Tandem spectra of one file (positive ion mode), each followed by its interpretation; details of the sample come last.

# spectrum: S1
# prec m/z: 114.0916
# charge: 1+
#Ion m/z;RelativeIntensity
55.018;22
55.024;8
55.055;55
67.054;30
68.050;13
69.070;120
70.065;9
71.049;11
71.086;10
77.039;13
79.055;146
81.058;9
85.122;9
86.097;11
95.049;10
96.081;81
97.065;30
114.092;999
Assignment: Ion formula C6H12NO+; adduct and structure open. Observed at 21.5 min. CE 35.
Peak assignments: 55.018: C3H3O+ (loss of C3H9N) | 55.055: C4H7+ (loss of C2H5NO) | 67.054: C5H7+ (loss of CH5NO) | 68.050: C4H6N+ (loss of C2H6O) | 69.070: C5H9+ (loss of CH3NO) | 70.065: C4H8N+ (loss of C2H4O) | 71.049: C4H7O+ (loss of C2H5N) | 71.086: C5H11+ (loss of HNCO) | 79.055: C6H7+ (loss of H2O + NH3) | 86.097: C5H12N+ (loss of CO) | 96.081: C6H10N+ (loss of H2O) | 97.065: C6H9O+ (loss of NH3) | 114.092: precursor

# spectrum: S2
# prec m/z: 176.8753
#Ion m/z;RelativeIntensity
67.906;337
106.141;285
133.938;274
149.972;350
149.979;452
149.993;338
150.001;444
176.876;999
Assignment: Unassigned. Observed at 21.4 min. CE 35.

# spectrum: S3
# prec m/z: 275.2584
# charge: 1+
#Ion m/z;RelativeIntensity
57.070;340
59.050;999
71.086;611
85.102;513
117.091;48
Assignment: C16H35O3+; most likely C16H34O3 as [M+H]+. No structure assigned. Observed at 21.5 min. CE 35.
Peak assignments: 57.070: C4H9+ | 59.050: C3H7O+ | 71.086: C5H11+ | 85.102: C6H13+ | 117.091: C6H13O2+
Structure candidates for C16H34O3 [M+H]+, most likely first: 1-(1-decoxypropan-2-yloxy)propan-2-ol, CCCCCCCCCCOCC(C)OCC(C)O 0.11 | CC(C)CCCC(C)CCOCC(C)OCC(C)O (in silico) 0.08 | none of these 0.81

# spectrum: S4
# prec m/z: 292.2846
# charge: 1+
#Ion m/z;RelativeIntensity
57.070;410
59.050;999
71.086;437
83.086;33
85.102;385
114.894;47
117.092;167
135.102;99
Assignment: C16H38NO3+; most likely C16H34O3 as [M+NH4]+. No structure assigned. Observed at 21.4 min. CE 35.
Peak assignments: 57.070: C4H9+ | 59.050: C3H7O+ | 71.086: C5H11+ | 85.102: C6H13+ | 117.092: C6H13O2+ | 135.102: C6H15O3+

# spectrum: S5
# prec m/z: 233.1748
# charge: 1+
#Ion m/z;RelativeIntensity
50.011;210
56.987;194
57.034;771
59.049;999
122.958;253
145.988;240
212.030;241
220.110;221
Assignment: Ion formula C12H25O4+; adduct and structure open. Observed at 21.5 min. CE 35.
Peak assignments: 57.034: C3H5O+ | 59.049: C3H7O+
Structure candidates, most likely first: Tetrapropylene glycol, CC(O)COC(C)COC(C)COC(C)CO as [M+H-H2O]+ 0.14 | 2-[2-(2-prop-1-enoxypropoxy)propoxy]propan-1-ol, CC=COC(C)COC(C)COC(C)CO as [M+H]+ 0.05 | none of these 0.81

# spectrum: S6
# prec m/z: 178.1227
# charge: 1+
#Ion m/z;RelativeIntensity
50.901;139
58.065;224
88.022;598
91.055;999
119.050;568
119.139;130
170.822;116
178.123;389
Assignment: Ion formula C11H16NO+; adduct and structure open. Observed at 21.5 min. CE 35.
Peak assignments: 58.065: C3H8N+ | 91.055: C7H7+ (loss of C4H9NO) | 119.050: C8H7O+ (loss of C3H9N) | 178.123: precursor
Structure candidates for C11H16NO [M]+, most likely first: trimethyl(phenacyl)azanium, C[N+](C)(C)CC(=O)c1ccccc1 0.52 | none of these 0.48

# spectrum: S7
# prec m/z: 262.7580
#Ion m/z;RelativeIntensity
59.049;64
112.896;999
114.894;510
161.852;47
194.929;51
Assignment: Not annotated. Observed at 21.4 min. CE 35.

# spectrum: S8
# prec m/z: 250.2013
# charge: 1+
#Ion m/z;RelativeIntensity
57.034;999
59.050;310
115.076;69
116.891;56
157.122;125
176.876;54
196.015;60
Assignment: Ion formula probably C12H28NO4+. Observed at 21.5 min. CE 35.
Peak assignments: 57.034: C3H5O+ | 59.050: C3H7O+ | 115.076: C6H11O2+ | 157.122: C9H17O2+ (loss of C3H11NO2)

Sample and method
Organism: Vibrio cholerae
MS platform: Thermo Fusion Orbitrap
Study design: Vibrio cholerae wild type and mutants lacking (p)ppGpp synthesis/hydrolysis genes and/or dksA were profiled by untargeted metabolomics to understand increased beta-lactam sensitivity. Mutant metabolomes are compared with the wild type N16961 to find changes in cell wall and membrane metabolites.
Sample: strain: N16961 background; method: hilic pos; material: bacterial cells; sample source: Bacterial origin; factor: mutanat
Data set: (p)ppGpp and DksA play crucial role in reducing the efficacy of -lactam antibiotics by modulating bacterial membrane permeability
